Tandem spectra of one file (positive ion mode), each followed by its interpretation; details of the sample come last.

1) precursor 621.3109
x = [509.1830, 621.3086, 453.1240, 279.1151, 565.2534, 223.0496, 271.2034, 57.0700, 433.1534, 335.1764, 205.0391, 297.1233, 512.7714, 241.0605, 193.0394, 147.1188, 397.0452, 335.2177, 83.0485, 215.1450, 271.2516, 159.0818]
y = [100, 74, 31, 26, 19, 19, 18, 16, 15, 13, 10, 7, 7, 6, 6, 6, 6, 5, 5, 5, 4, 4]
assignment = ["C25H35O7P2+", "C33H51O7P2+ (precursor)", "", "C22H15+", "", "C4H17O6P2+", "", "C4H9+", "C19H31O7P2+", "C19H28O3P+", "C4H15O5P2+", "C15H22O4P+", "", "", "", "", "", "", "C5H7O+", "", "", ""]
Call: Likely formula C33H50O7P2 ([M+H]+, ion C33H51O7P2+). Likely class: Benzene and substituted derivatives. RT 3.6 min.
Candidates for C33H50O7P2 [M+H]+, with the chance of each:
  CC(C)(C)c1ccc(OP2OCC3(CO2)COP(=O)(Oc2ccc(C(C)(C)C)cc2C(C)(C)C)OC3)c(C(C)(C)C)c1: 0.30
  CC(C)(C)c1ccc(OP2(=O)OCC3(CO2)COP(=O)(c2ccc(C(C)(C)C)cc2C(C)(C)C)OC3)c(C(C)(C)C)c1 (in silico): 0.04
  none of these: 0.66

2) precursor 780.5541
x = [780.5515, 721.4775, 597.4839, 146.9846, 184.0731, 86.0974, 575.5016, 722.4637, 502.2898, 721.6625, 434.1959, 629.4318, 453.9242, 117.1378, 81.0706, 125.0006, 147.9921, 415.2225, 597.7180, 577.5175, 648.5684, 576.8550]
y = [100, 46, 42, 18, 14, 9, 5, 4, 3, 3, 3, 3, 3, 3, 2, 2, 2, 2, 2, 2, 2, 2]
assignment = ["C42H80NNaO8P+ (precursor)", "C39H71NaO8P+ loss of C3H9N", "", "C4H4O4P+", "", "", "C37H67O4+", "", "", "", "", "", "", "", "C6H9+", "", "", "", "", "C37H69O4+", "", ""]
Call: Likely formula C42H80NO8P ([M+Na]+, ion C42H80NNaO8P+). Likely class: Glycerophospholipids. RT 5.0 min.

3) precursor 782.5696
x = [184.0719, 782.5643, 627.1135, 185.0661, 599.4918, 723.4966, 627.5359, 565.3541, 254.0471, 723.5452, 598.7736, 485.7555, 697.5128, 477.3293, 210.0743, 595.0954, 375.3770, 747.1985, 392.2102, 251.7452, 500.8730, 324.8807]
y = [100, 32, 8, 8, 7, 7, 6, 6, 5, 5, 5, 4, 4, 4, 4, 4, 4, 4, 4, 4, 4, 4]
assignment = ["", "C42H82NNaO8P+ (precursor)", "", "", "", "", "", "", "", "", "", "", "", "C23H51NaO6P+", "", "", "", "", "", "", "", ""]
Call: Composition C42H82NNaO8P+; not identified further. Likely class: Glycerophospholipids. Another ion of the same compound would help confirm this. RT 5.8 min.

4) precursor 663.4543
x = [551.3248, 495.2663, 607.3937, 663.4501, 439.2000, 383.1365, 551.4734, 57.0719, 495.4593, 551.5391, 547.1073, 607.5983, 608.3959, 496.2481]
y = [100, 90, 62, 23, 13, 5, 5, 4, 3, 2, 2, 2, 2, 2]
assignment = ["C34H48O4P+", "C30H40O4P+", "", "C42H64O4P+ (precursor)", "", "", "", "", "", "", "", "", "", ""]
Call: Putatively Tris(2,4-di-tert-butylphenyl)phosphate (C42H63O4P, [M+H]+): CC(C)(C)c1ccc(OP(=O)(Oc2ccc(C(C)(C)C)cc2C(C)(C)C)Oc2ccc(C(C)(C)C)cc2C(C)(C)C)c(C(C)(C)C)c1. Class: Organic phosphoric acids and derivatives. RT 5.9 min.

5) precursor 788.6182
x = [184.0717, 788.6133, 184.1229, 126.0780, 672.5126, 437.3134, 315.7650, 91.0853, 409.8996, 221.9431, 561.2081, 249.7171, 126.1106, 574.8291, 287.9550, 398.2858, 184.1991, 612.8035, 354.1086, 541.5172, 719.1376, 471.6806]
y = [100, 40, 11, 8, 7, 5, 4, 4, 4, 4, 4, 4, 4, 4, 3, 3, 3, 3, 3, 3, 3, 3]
assignment = ["C9H12O4+•", "C44H87NO8P+ (precursor)", "", "", "", "", "", "", "", "", "", "", "", "", "", "", "", "", "", "", "", ""]
Call: Level 3: PC 36:1 | C44H86NO8P | [M+H]+. RT 6.4 min.

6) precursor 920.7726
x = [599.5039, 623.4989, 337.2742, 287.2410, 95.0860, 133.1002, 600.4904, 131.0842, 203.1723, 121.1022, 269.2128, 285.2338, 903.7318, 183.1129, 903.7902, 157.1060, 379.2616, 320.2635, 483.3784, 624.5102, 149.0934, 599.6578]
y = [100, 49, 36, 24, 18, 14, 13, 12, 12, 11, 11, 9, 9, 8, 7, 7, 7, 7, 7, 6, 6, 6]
assignment = ["", "", "C24H35N+•", "", "C7H11+", "C10H13+", "C42H64O2+•", "C10H11+", "", "", "C19H27N+•", "", "", "", "", "", "C26H35O2+", "", "", "", "", ""]
Call: Composition C59H102NO6+; not identified further. Likely class: Glycerolipids. RT 9.6 min.

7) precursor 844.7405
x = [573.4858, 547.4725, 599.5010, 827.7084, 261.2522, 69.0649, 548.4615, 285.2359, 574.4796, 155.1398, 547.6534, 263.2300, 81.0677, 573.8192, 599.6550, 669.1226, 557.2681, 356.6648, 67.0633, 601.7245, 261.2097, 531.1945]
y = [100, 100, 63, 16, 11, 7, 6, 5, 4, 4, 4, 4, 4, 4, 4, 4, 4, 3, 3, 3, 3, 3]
assignment = ["C37H65O4+", "C35H63O4+", "C39H67O4+", "C53H95O6+ loss of NH3", "", "", "", "", "C36H64NO4+", "", "", "", "", "", "", "", "", "", "", "", "", ""]
Call: triacylglycerol; TG 50:4; C53H94O6; [M+NH4]+. RT 9.7 min.

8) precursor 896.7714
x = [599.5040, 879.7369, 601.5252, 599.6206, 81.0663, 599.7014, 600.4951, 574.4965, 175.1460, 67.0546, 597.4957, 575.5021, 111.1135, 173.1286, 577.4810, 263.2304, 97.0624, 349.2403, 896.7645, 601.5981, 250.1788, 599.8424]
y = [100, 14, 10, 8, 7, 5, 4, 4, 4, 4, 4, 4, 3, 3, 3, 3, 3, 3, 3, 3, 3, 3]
assignment = ["C39H67O4+", "", "", "", "", "", "C38H66NO4+", "", "", "C5H7+", "", "", "", "", "", "", "", "", "C57H102NO6+ (precursor)", "", "", ""]
Call: Level 3: TG 54:6 | C57H98O6 | [M+NH4]+. RT 9.8 min.

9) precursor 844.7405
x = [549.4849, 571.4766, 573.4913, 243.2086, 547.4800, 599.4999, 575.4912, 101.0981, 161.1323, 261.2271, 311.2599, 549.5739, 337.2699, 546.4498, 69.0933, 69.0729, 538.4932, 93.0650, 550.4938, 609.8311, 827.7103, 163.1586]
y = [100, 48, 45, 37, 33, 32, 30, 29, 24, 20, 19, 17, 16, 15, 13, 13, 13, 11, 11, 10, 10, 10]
assignment = ["C35H65O4+", "", "", "", "", "C39H67O4+", "C36H65NO4+•", "", "C12H17+", "", "C22H33N+•", "", "", "C34H60NO4+", "", "", "", "", "", "", "C53H95O6+ loss of NH3", ""]
Call: Composition C53H98NO6+; not identified further. Likely class: Glycerolipids. RT 9.8 min.

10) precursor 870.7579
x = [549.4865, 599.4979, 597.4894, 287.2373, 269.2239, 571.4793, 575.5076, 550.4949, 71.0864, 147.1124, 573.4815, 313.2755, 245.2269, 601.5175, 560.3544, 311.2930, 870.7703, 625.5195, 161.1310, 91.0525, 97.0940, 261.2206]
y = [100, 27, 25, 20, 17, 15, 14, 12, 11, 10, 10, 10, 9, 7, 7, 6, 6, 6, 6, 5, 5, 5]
assignment = ["C35H65O4+", "", "", "", "", "", "", "C38H64NO+", "", "", "", "", "", "C39H69O4+", "", "C20H39O2+", "", "C41H69O4+", "", "", "", "C18H29O+"]
Call: triacylglycerol; TG 52:5; C55H96O6; [M+NH4]+. Sum composition; the individual chains are not resolved. RT 10.0 min.

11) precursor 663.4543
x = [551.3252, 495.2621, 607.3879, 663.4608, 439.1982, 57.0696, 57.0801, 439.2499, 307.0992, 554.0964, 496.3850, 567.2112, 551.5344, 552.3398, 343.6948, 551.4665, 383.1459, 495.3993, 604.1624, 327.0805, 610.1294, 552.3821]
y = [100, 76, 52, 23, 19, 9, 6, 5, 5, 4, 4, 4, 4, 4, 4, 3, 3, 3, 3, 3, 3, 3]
assignment = ["C34H48O4P+", "", "C38H56O4P+ loss of C4H8", "", "", "C4H9+", "", "", "", "", "", "", "", "", "", "", "", "", "", "", "", ""]
Call: Tris(2,4-di-tert-butylphenyl)phosphate, CC(C)(C)c1ccc(OP(=O)(Oc2ccc(C(C)(C)C)cc2C(C)(C)C)Oc2ccc(C(C)(C)C)cc2C(C)(C)C)c(C(C)(C)C)c1; C42H63O4P, [M+H]+. No standard was run. Likely class: Organic phosphoric acids and derivatives. RT 10.0 min.
Candidates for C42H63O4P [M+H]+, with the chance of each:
  Tris(2,4-di-tert-butylphenyl)phosphate, CC(C)(C)c1ccc(OP(=O)(Oc2ccc(C(C)(C)C)cc2C(C)(C)C)Oc2ccc(C(C)(C)C)cc2C(C)(C)C)c(C(C)(C)C)c1: 0.90
  none of these: 0.10

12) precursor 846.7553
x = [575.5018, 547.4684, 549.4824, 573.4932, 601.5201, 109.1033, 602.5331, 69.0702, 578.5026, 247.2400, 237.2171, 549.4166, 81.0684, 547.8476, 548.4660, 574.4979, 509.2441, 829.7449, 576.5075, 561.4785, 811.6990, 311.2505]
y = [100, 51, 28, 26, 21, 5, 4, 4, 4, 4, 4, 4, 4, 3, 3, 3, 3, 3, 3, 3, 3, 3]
assignment = ["C37H67O4+", "C35H63O4+", "", "", "", "", "C35H72NO6+", "", "", "", "", "", "", "", "", "", "", "", "", "", "", ""]
Call: Composition C53H100NO6+; not identified further. Likely class: Glycerolipids. RT 10.0 min.

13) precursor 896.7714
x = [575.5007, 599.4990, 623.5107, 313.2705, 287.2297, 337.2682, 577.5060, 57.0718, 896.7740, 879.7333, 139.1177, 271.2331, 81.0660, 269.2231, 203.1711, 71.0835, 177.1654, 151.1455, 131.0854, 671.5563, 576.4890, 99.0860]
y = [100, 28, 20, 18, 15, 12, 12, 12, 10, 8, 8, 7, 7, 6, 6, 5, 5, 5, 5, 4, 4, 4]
assignment = ["C37H67O4+", "", "C37H69NO6+•", "", "", "", "", "", "C57H102NO6+ (precursor)", "", "", "", "", "", "", "", "", "", "C10H11+", "C43H75O5+", "", ""]
Call: Composition C57H102NO6+; not identified further. Likely class: Glycerolipids. RT 10.1 min.

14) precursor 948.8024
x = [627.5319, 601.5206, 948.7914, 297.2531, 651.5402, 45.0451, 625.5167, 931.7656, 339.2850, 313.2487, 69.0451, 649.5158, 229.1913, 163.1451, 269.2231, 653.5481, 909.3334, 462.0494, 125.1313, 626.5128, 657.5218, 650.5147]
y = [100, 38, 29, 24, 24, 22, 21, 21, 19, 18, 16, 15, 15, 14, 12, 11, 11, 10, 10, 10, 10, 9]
assignment = ["C41H71O4+", "C42H67NO+•", "C61H106NO6+ (precursor)", "", "C39H73NO6+•", "", "C41H69O4+", "", "", "", "", "C43H69O4+", "", "", "", "C43H73O4+", "", "", "C9H17+", "C40H68NO4+", "", "C42H68NO4+"]
Call: Composition C61H106NO6+; not identified further. Likely class: Glycerolipids. RT 10.1 min.

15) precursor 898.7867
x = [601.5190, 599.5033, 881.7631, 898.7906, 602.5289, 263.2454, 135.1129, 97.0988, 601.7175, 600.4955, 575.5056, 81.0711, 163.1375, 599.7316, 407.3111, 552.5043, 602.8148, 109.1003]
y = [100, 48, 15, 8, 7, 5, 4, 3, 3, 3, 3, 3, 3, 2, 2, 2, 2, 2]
assignment = ["C39H69O4+", "C39H67O4+", "", "C57H104NO6+ (precursor)", "", "", "", "", "", "", "", "", "", "", "", "", "", ""]
Call: triacylglycerol; TG 54:5; C57H100O6; [M+NH4]+. Only the total of carbons and double bonds is known. RT 10.2 min.

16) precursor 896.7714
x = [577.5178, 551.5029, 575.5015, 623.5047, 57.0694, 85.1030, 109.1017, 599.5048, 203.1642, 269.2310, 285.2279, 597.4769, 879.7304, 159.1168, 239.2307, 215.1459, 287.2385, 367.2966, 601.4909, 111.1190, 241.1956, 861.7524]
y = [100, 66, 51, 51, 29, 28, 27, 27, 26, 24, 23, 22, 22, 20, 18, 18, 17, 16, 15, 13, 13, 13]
assignment = ["C37H69O4+", "C35H67O4+", "C37H67O4+", "", "C4H9+", "", "C8H13+", "", "C11H23O3+", "", "", "", "", "C12H15+", "", "", "", "", "", "", "", "C57H99NO4+•"]
Call: Composition C57H102NO6+; not identified further. Likely class: Glycerolipids. RT 10.2 min.

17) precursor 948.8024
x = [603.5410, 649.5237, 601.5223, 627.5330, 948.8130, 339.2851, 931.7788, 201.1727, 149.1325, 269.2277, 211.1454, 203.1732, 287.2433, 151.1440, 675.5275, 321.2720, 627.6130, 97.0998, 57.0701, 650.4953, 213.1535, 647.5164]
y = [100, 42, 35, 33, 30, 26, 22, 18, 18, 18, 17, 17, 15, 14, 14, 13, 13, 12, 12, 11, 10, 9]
assignment = ["", "C39H71NO6+•", "C42H67NO+•", "C41H71O4+", "", "", "", "", "C11H17+", "", "", "", "", "", "", "", "", "", "C4H9+", "", "", ""]
Call: Composition C61H106NO6+; not identified further. RT 10.3 min.

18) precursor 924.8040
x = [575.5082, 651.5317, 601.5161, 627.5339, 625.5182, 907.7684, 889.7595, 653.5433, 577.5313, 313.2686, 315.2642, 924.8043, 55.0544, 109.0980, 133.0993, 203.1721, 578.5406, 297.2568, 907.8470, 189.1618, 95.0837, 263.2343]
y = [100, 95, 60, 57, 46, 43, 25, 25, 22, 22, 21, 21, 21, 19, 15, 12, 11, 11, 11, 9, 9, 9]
assignment = ["", "C43H71O4+", "C39H69O4+", "C41H71O4+", "C41H69O4+", "", "C59H101O5+ loss of H2O + NH3", "", "C41H69O+", "", "", "C59H106NO6+ (precursor)", "C4H7+", "", "", "", "C41H70O+•", "C22H33+", "", "", "", ""]
Call: Composition C59H106NO6+; not identified further. Likely class: Glycerolipids. RT 10.3 min.

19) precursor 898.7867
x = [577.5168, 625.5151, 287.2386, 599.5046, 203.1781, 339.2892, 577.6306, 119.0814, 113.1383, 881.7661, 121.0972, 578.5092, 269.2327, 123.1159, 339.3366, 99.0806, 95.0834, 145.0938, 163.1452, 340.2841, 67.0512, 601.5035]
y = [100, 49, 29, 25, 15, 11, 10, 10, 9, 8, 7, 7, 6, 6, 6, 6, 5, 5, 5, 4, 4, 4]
assignment = ["C37H69O4+", "C41H69O4+", "", "", "C15H23+", "C21H39O3+", "", "", "", "", "", "", "", "C9H15+", "", "C6H11O+", "", "", "", "C20H38NO3+", "", ""]
Call: Level 3: TG 54:5 | C57H100O6 | [M+NH4]+. Sum composition; the individual chains are not resolved. RT 10.4 min.

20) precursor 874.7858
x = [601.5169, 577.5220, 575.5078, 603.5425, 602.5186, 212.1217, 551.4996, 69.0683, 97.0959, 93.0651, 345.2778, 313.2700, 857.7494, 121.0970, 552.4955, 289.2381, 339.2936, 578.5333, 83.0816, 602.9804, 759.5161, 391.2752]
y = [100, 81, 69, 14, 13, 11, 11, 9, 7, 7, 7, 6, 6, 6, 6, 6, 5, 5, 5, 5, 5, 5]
assignment = ["C39H69O4+", "", "", "", "", "", "C35H67O4+", "", "", "", "C23H37O2+", "", "", "", "C34H66NO4+", "", "", "", "", "", "", ""]
Call: Level 3: TG 52:3 | C55H100O6 | [M+NH4]+. RT 10.8 min.

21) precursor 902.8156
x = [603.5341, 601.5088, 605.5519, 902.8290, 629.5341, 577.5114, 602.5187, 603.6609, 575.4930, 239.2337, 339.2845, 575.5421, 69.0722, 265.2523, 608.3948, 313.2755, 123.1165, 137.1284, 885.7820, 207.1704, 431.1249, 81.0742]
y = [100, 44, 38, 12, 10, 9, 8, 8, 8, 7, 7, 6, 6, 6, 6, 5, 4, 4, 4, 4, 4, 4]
assignment = ["C39H71O4+", "", "", "", "", "", "", "", "", "", "", "", "", "C18H33O+", "", "", "C9H15+", "", "", "", "", ""]
Call: [M+NH4]+ of TG 54:3, C57H104O6 (rule-based lipid annotation). RT 11.0 min.

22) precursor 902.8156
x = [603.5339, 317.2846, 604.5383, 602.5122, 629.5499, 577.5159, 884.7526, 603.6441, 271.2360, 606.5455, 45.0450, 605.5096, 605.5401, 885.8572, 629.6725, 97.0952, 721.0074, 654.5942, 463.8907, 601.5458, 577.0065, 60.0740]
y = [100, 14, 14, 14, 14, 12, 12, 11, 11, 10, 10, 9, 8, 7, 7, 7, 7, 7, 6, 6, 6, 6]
assignment = ["C39H71O4+", "", "", "C38H68NO4+", "C41H73O4+", "C37H69O4+", "", "C42H83O+", "", "C38H72NO4+", "", "", "", "", "", "", "", "", "", "", "", ""]
Call: Level 3: TG 54:3 | C57H104O6 | [M+NH4]+. RT 11.2 min.

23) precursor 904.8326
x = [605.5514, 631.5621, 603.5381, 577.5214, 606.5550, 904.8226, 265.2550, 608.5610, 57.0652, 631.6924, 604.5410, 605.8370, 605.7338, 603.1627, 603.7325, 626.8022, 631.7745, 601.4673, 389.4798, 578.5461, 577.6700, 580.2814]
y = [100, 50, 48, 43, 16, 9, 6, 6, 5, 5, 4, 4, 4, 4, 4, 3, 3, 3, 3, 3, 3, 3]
assignment = ["", "C41H75O4+", "", "", "", "C57H110NO6+ (precursor)", "", "C38H74NO4+", "", "", "", "", "", "", "", "", "", "", "", "", "", ""]
Call: Lipid: TG 54:2 (C57H106O6, [M+NH4]+). RT 11.2 min.

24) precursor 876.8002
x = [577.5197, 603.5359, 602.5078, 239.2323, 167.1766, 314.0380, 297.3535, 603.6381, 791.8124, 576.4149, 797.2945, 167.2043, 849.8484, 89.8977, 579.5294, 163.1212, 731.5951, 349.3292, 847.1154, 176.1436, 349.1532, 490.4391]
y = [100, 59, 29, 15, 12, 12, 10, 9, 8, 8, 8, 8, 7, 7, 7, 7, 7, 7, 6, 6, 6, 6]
assignment = ["", "", "", "", "", "", "", "", "", "", "", "", "", "", "", "", "", "", "", "C12H18N+", "", ""]
Call: Level 3: TG 52:2 | C55H102O6 | [M+NH4]+. Sum composition; the individual chains are not resolved. RT 11.3 min.

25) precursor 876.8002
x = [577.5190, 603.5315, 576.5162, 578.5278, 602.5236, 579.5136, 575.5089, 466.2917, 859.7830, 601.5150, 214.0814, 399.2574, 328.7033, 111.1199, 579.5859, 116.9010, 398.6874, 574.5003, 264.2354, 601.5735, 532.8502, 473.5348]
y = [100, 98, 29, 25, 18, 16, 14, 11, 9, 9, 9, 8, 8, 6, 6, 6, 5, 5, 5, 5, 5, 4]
assignment = ["C37H69O4+", "C39H71O4+", "C33H70NO6+", "", "C39H70O4+•", "", "", "", "", "", "", "", "", "", "", "", "", "C33H68NO6+", "", "C37H77O5+", "", ""]
Call: Composition C55H106NO6+; not identified further. Likely class: Glycerolipids. RT 12.2 min.

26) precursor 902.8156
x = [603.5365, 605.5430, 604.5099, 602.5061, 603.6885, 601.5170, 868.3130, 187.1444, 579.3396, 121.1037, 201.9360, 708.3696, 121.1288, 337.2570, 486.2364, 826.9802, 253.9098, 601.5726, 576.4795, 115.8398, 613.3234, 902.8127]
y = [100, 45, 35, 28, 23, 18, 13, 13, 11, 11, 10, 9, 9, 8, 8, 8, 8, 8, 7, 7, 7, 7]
assignment = ["", "", "", "", "", "C39H69O4+", "", "", "", "", "", "", "", "C17H37O6+", "", "", "", "C37H77O5+", "", "", "", "C57H108NO6+ (precursor)"]
Call: Lipid: TG 54:3 (C57H104O6, [M+NH4]+). Only the total of carbons and double bonds is known. RT 12.3 min.

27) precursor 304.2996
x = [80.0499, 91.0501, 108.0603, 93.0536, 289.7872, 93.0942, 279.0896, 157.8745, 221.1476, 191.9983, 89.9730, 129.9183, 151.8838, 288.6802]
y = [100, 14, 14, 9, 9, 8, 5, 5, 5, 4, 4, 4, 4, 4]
assignment = ["C5H6N+", "", "", "", "", "", "", "", "", "", "", "", "", ""]
Call: Composition C21H38N+; not identified further. Likely class: Pyridines and derivatives. RT 12.5 min.

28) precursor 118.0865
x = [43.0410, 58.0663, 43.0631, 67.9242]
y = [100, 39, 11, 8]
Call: Composition C5H12NO2+; not identified further. RT 13.1 min.

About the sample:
Organism or sample type: Rattus norvegicus
Material: plasma
Treatment: whole grain waxy flour control
Method: lipidomics CSH MS/MS positive
Group: pooled sample per diet group
Dataset: Metabolomics Workbench ST000343 - GNPS - Modification of metabolites by gut microbiota in response to diet
Repository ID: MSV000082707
